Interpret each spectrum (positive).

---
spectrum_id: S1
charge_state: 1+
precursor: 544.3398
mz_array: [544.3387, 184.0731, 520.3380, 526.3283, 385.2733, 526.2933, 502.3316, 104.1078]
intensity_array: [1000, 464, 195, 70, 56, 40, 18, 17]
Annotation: lysophosphatidylcholine; LPC 20:4; C28H50NO7P; [M+H]+. RT = 1.3 min.
Peak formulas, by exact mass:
  544.3387 = precursor
  526.3283 = C28H49NO6P+ loss of H2O
  184.0731 = C5H15NO4P+

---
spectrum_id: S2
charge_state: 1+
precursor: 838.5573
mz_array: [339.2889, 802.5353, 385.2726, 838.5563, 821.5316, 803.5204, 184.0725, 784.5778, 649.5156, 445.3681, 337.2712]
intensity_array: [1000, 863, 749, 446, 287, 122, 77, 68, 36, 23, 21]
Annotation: [M+H]+ of PS 40:5, C46H80NO10P. RT = 5.1 min.
Peak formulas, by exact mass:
  838.5563 = precursor
  821.5316 = C46H78O10P+ loss of NH3
  803.5204 = C46H76O9P+ loss of H2O + NH3
  802.5353 = C46H77NO8P+ loss of 2 H2O
  339.2889 = C21H39O3+
  184.0725 = C5H15NO4P+

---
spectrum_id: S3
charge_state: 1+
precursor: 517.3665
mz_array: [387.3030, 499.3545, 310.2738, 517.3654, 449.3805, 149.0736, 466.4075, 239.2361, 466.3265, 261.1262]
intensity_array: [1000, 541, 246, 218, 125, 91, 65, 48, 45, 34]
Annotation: C27H53N2O5S+; most likely C27H52N2O5S as [M+H]+. No structure assigned. RT = 3.1 min.
Structure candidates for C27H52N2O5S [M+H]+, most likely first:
  CCCCCCCCCCCCCCCC(=O)SCCNC(=O)CCNC(=O)C(O)C(C)(C)CO (in silico) (0.17)
  none of these (0.83)
Peak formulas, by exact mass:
  517.3654 = precursor
  499.3545 = C27H51N2O4S+ loss of H2O
  387.3030 = C21H43N2O2S+
  310.2738 = C19H36NO2+
  239.2361 = C16H31O+
  149.0736 = C5H13N2OS+

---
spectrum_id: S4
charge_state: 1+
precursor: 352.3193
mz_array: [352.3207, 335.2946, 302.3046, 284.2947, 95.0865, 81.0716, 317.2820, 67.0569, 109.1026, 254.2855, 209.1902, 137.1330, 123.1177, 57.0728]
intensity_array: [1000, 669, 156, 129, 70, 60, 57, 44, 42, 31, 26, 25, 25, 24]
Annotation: The ion is C22H42NO2+. RT = 2.0 min.
Peak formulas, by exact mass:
  352.3207 = precursor
  335.2946 = C22H39O2+ loss of NH3
  302.3046 = C18H40NO2+ loss of C4H2
  284.2947 = C18H38NO+ loss of C4H4O
  254.2855 = C17H36N+ loss of C5H6O2
  95.0865 = C7H11+

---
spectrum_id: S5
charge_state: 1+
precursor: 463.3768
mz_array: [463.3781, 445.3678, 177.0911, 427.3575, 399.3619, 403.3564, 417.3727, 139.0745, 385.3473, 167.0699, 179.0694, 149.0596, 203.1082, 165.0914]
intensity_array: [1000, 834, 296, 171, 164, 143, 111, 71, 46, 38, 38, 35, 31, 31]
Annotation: C29H51O4+; most likely C29H50O4 as [M+H]+. No structure assigned. RT = 3.4 min.
Structure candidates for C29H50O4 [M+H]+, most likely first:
  CC1=C(C)C(=O)C2(CCC(C)(O)CCCC(C)CCCC(C)CCCC(C)C)OC2(C)C1=O (0.12)
  Alpha-Tocospiro A, CC(=O)C1(O)C(C)=C(C)C(=O)C12CCC(C)(CCCC(C)CCCC(C)CCCC(C)C)O2 (0.11)
  CC1=C(CCC(C)(O)CCCC(C)CCCC(C)CCCC(C)C)C(=O)C2(C)OC2(C)C1=O (0.11)
  CC(=O)C12OC(C)(CCCC(C)CCCC(C)CCCC(C)C)CCC1(O)C(=O)C(C)=C2C (0.05)
  CC1=C2CCC(C)(CCCC(C)CCCC(C)CCCC(C)C)OC23OC3(C)C(C)(O)C1=O (0.03)
  none of these (0.58)
Peak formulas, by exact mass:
  463.3781 = precursor
  445.3678 = C29H49O3+ loss of H2O
  427.3575 = C29H47O2+ loss of 2 H2O
  417.3727 = C28H49O2+ loss of CH2O2
  403.3564 = C27H47O2+ loss of C2H4O2
  399.3619 = C28H47O+ loss of CH2O2 + H2O
  385.3473 = C27H45O+ loss of C2H6O3
  179.0694 = C10H11O3+
  177.0911 = C11H13O2+
  167.0699 = C9H11O3+
  149.0596 = C9H9O2+
  139.0745 = C8H11O2+

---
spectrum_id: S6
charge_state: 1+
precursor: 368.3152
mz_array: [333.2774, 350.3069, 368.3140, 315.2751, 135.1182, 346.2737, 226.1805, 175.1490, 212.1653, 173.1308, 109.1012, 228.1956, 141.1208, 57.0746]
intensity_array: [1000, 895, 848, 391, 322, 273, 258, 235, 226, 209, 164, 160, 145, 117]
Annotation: The ion is C22H42NO3+. RT = 1.6 min.
Peak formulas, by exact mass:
  368.3140 = precursor
  350.3069 = C22H40NO2+ loss of H2O
  333.2774 = C22H37O2+ loss of H2O + NH3
  228.1956 = C13H26NO2+
  226.1805 = C13H24NO2+
  212.1653 = C12H22NO2+
  175.1490 = C13H19+
  109.1012 = C8H13+

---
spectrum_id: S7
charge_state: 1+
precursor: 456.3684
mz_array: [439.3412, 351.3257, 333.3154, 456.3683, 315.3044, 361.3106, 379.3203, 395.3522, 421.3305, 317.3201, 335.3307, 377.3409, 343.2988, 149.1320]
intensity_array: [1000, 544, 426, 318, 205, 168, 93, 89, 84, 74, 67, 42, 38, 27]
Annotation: C26H50NO5+; most likely C26H46O5 as [M+NH4]+. No structure assigned. RT = 4.0 min.
Structure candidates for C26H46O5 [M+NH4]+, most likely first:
  CCCCCCCCCCCCCCCCCC=C1CC(CO)(COC(C)=O)OC1=O (0.46)
  none of these (0.54)
Peak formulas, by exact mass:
  456.3683 = precursor
  439.3412 = C26H47O5+ loss of NH3
  421.3305 = C26H45O4+ loss of H2O + NH3
  395.3522 = C25H47O3+ loss of CH3NO2
  379.3203 = C24H43O3+ loss of C2H7NO2
  377.3409 = C25H45O2+ loss of CH5NO3
  361.3106 = C24H41O2+ loss of C2H9NO3
  351.3257 = C23H43O2+
  335.3307 = C23H43O+
  333.3154 = C23H41O+
  317.3201 = C23H41+
  315.3044 = C23H39+

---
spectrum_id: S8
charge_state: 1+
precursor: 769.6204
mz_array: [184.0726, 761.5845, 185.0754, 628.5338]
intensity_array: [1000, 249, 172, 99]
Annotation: Level 4: C44H86N2O6P+. RT = 6.6 min.
Peak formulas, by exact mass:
  184.0726 = C5H15NO4P+

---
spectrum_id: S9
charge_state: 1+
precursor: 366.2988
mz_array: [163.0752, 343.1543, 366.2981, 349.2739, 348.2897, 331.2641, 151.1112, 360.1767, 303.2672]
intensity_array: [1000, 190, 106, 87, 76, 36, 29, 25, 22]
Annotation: Best ion formula, uncertain: C22H40NO3+. RT = 1.0 min.
Peak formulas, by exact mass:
  366.2981 = precursor
  349.2739 = C22H37O3+ loss of NH3
  348.2897 = C22H38NO2+ loss of H2O
  163.0752 = C10H11O2+

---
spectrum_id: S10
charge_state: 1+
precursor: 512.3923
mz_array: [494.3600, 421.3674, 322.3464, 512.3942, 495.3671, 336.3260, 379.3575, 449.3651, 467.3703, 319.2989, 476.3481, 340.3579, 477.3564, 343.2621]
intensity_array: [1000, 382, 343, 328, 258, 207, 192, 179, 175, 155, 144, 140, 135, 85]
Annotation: Best ion formula, uncertain: C29H54NO6+. RT = 3.8 min.
Peak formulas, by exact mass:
  512.3942 = precursor
  495.3671 = C29H51O6+ loss of NH3
  494.3600 = C29H50O6+•
  477.3564 = C29H49O5+ loss of H2O + NH3
  476.3481 = C29H48O5+•
  449.3651 = C28H49O4+ loss of CH5NO2
  421.3674 = C27H49O3+ loss of C2H5NO3
  379.3575 = C25H47O2+
  340.3579 = C22H46NO+
  336.3260 = C22H42NO+
  322.3464 = C22H44N+
  319.2989 = C22H39O+

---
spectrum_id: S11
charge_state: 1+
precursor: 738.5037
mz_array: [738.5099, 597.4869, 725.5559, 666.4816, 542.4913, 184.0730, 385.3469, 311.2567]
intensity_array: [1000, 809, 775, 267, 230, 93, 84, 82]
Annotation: The ion is C41H73NO8P+. Class: Glycerophospholipids. RT = 5.8 min.
Peak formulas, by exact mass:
  738.5099 = precursor
  597.4869 = C39H65O4+
  385.3469 = C27H45O+
  311.2567 = C19H35O3+
  184.0730 = C5H15NO4P+

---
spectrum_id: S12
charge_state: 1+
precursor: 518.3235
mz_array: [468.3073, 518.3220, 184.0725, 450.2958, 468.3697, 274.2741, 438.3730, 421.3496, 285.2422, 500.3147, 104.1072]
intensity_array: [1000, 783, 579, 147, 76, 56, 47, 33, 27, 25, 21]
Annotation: [M+H]+ of LPC 18:3, C26H48NO7P (rule-based lipid annotation). The chain is known only by its carbons and double bonds. RT = 1.1 min.
Peak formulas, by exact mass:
  518.3220 = precursor
  468.3073 = C22H47NO7P+ loss of C4H2
  450.2958 = C22H45NO6P+ loss of C4H4O
  274.2741 = C16H36NO2+
  184.0725 = C5H15NO4P+

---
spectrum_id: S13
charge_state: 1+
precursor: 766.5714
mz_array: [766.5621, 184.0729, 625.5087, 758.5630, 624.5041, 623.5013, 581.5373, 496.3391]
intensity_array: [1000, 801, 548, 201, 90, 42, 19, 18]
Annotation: Level 3: PC O-36:5 | C44H80NO7P | [M+H]+. RT = 6.2 min.
Peak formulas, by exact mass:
  184.0729 = C5H15NO4P+

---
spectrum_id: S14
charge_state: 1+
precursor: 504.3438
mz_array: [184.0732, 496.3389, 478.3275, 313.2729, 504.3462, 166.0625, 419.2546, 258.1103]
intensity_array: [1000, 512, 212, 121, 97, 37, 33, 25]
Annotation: C26H51NO6P+; most likely C26H50NO6P as [M+H]+. No structure assigned. Class: Glycerophospholipids. RT = 1.6 min.
Peak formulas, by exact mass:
  504.3462 = precursor
  478.3275 = C24H49NO6P+ loss of C2H2
  313.2729 = C19H37O3+
  184.0732 = C5H15NO4P+

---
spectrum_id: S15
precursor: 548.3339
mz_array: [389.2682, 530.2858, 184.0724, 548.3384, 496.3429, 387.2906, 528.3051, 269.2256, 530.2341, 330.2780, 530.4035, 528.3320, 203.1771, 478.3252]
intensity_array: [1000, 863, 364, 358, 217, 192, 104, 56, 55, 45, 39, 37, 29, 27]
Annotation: No annotation. RT = 1.4 min

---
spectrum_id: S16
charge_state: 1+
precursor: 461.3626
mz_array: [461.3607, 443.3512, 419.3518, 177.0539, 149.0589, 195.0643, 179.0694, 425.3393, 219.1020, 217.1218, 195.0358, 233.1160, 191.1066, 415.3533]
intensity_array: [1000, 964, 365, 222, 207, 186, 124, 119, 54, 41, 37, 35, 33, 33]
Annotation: The ion is C29H49O4+. RT = 4.4 min.
Peak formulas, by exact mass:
  461.3607 = precursor
  443.3512 = C29H47O3+ loss of H2O
  419.3518 = C27H47O3+ loss of C2H2O
  219.1020 = C13H15O3+
  217.1218 = C14H17O2+
  195.0643 = C10H11O4+
  179.0694 = C10H11O3+
  177.0539 = C10H9O3+
  149.0589 = C9H9O2+

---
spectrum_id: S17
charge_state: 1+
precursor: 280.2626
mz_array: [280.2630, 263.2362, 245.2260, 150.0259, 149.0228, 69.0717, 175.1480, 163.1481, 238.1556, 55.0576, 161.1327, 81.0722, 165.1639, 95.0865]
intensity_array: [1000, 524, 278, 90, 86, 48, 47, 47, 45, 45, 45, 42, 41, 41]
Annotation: The ion is C18H34NO+. RT = 2.2 min.
Peak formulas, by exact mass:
  280.2630 = precursor
  263.2362 = C18H31O+ loss of NH3
  245.2260 = C18H29+ loss of H2O + NH3
  165.1639 = C12H21+
  163.1481 = C12H19+
  95.0865 = C7H11+

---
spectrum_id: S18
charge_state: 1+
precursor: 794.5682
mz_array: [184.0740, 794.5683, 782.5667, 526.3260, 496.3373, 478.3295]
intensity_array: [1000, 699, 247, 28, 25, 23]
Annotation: The ion is C45H81NO8P+. Class: Glycerophospholipids. RT = 6.2 min.
Peak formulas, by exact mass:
  794.5683 = precursor
  184.0740 = C5H15NO4P+

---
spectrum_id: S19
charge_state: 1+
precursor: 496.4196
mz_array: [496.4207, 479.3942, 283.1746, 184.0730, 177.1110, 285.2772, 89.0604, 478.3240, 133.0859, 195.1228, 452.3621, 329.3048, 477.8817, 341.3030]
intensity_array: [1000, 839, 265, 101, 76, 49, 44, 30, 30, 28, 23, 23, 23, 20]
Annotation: C26H58NO7+; most likely C26H54O7 as [M+NH4]+. No structure assigned. RT = 2.6 min.
Structure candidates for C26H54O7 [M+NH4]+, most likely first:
  3,6,9,12,15,18-Hexaoxadotriacontan-1-ol, CCCCCCCCCCCCCCOCCOCCOCCOCCOCCOCCO (0.30)
  CCCCCCCCCCCCC(C)OCCOCCOCCOCCOCCOCCO (in silico) (0.07)
  none of these (0.63)
Peak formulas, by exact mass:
  496.4207 = precursor
  479.3942 = C26H55O7+ loss of NH3
  283.1746 = C12H27O7+

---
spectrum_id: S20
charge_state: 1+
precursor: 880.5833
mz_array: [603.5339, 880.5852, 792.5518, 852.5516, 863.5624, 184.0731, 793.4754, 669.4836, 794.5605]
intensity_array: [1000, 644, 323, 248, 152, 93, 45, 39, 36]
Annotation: Formula only (level 4): ion C45H87NO13P+; adduct uncertain. RT = 5.8 min.
Peak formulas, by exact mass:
  880.5852 = precursor
  863.5624 = C45H84O13P+ loss of NH3
  603.5339 = C39H71O4+
  184.0731 = C5H15NO4P+

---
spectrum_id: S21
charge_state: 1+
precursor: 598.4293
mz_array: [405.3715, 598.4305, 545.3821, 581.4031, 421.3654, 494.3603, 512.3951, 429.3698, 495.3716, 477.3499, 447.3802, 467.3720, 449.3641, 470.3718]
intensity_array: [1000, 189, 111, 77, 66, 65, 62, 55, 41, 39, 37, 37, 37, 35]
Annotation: C33H60NO8+; most likely C33H56O8 as [M+NH4]+. No structure assigned. RT = 3.8 min.
Structure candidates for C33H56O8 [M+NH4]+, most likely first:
  CCCCCCCCCCCCCCCCCCCCCc1cc(O)cc(OC2OC(C(=O)O)C(O)C(O)C2O)c1 (in silico) (0.21)
  none of these (0.79)
Peak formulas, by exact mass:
  598.4305 = precursor
  581.4031 = C33H57O8+ loss of NH3
  545.3821 = C33H53O6+ loss of 2 H2O + NH3
  512.3951 = C29H54NO6+ loss of C4H6O2
  405.3715 = C27H49O2+

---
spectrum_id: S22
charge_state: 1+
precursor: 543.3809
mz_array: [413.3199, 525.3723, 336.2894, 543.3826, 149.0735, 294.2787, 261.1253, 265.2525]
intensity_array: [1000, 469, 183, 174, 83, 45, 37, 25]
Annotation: C29H55N2O5S+; most likely C29H54N2O5S as [M+H]+. No structure assigned. Class: Fatty Acyls. RT = 3.3 min.
Structure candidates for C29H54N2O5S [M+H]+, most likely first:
  CCCCCCCCC=CCCCCCCCC(=O)SCCNC(=O)CCNC(=O)C(O)C(C)(C)CO (in silico) (0.17)
  none of these (0.83)
Peak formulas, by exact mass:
  543.3826 = precursor
  525.3723 = C29H53N2O4S+ loss of H2O
  413.3199 = C23H45N2O2S+
  336.2894 = C21H38NO2+
  294.2787 = C19H36NO+
  149.0735 = C5H13N2OS+

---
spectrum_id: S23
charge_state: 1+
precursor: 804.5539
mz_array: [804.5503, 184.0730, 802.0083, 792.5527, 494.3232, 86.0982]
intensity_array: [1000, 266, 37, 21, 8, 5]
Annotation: PC 38:7, C46H78NO8P, [M+H]+; phosphatidylcholine by its class-specific fragments. Only the total of carbons and double bonds is known. RT = 5.6 min.
Peak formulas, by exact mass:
  804.5503 = precursor
  184.0730 = C5H15NO4P+

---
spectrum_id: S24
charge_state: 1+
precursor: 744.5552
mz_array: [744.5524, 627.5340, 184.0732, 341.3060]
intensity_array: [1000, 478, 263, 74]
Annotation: The ion is best explained as C41H79NO8P+. RT = 5.8 min.
Peak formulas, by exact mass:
  744.5524 = precursor
  341.3060 = C21H41O3+
  184.0732 = C5H15NO4P+

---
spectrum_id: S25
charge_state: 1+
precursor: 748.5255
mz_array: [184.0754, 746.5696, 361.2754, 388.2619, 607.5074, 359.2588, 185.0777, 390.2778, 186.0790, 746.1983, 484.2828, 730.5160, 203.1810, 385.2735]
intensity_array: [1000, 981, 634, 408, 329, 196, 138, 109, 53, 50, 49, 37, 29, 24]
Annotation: The ion is C43H75NO7P+. RT = 6.4 min.
Peak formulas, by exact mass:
  484.2828 = C25H43NO6P+
  361.2754 = C23H37O3+
  359.2588 = C23H35O3+
  184.0754 = C12H10NO+

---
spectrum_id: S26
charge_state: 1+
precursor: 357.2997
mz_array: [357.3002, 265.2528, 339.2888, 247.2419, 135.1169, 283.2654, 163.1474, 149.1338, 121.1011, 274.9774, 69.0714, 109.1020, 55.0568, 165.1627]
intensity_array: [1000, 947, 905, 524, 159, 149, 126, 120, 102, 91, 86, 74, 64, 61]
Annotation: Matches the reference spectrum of MG 18:1: C21H40O4, ion [M+H]+. Double-bond position and branching are not determined. RT = 2.8 min.
Peak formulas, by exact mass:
  357.3002 = precursor
  339.2888 = C21H39O3+ loss of H2O
  265.2528 = C18H33O+ loss of C3H8O3
  247.2419 = C18H31+
  163.1474 = C12H19+
  135.1169 = C10H15+
  121.1011 = C9H13+
  109.1020 = C8H13+

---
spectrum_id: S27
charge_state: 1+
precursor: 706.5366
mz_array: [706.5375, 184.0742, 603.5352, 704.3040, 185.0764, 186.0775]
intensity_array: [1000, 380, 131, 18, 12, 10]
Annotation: Lipid: PC 30:0 (C38H76NO8P, [M+H]+). Sum composition; the individual chains are not resolved. RT = 5.9 min.
Peak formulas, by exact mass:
  706.5375 = precursor
  184.0742 = C5H15NO4P+

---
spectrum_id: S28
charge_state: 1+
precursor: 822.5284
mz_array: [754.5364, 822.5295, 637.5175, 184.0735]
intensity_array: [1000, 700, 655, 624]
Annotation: phosphatidylserine; PS 39:6; C45H76NO10P; [M+H]+. Only the total of carbons and double bonds is known. RT = 5.6 min

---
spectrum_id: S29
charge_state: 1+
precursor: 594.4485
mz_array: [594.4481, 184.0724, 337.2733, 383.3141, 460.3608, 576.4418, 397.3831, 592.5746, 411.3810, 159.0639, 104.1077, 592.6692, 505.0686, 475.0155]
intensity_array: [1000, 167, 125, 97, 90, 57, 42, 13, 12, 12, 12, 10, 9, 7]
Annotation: Lipid: LPC 23:0 (C31H64NO7P, [M+H]+). Branching and the place of the chain on the backbone are not determined. RT = 4.7 min.
Peak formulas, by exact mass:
  594.4481 = precursor
  576.4418 = C31H63NO6P+ loss of H2O
  397.3831 = C29H49+
  383.3141 = C23H43O4+
  184.0724 = C5H15NO4P+
  104.1077 = C5H14NO+

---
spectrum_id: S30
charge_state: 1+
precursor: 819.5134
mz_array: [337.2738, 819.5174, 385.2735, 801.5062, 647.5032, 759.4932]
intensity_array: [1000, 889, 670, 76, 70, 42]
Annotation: Best ion formula, uncertain: C46H76O10P+. RT = 4.6 min.
Peak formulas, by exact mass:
  819.5174 = precursor
  801.5062 = C46H74O9P+ loss of H2O
  759.4932 = C44H72O8P+ loss of C2H4O2
  337.2738 = C21H37O3+

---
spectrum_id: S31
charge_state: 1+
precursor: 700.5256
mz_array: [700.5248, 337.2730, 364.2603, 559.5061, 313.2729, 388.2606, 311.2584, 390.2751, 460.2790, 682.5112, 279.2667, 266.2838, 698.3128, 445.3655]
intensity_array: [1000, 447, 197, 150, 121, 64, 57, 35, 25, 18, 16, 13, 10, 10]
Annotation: The ion is C39H75NO7P+. RT = 6.7 min.
Peak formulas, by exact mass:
  700.5248 = precursor
  559.5061 = C37H67O3+
  390.2751 = C20H41NO4P+
  388.2606 = C20H39NO4P+
  364.2603 = C18H39NO4P+
  337.2730 = C21H37O3+
  313.2729 = C19H37O3+
  311.2584 = C19H35O3+

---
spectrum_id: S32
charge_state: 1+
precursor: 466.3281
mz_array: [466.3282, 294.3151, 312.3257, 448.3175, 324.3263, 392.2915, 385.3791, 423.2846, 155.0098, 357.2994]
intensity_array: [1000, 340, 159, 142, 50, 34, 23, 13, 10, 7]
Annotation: The ion is C23H49NO6P+. RT = 2.9 min.
Peak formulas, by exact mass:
  466.3282 = precursor
  448.3175 = C23H47NO5P+ loss of H2O
  392.2915 = C20H43NO4P+ loss of C3H6O2
  324.3263 = C21H42NO+
  312.3257 = C20H42NO+
  294.3151 = C20H40N+

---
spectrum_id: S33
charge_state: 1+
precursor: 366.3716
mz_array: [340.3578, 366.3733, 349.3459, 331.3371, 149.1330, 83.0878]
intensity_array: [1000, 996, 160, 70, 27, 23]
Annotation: The ion is C24H48NO+. RT = 5.3 min.
Peak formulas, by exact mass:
  366.3733 = precursor
  349.3459 = C24H45O+ loss of NH3
  340.3578 = C22H46NO+ loss of C2H2
  331.3371 = C24H43+ loss of H2O + NH3

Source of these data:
Species: Rattus norvegicus
Preparation in this study: Lipid extraction from supraspinatus muscle.
Material: supraspinatus muscle
Setting: left shoulder
Time: 10 days after surgery
Health: rotator cuff tear
Project: Metabolomics Workbench ST000666 - GNPS - Rat Rotator Cuff Lipidomics
Accession: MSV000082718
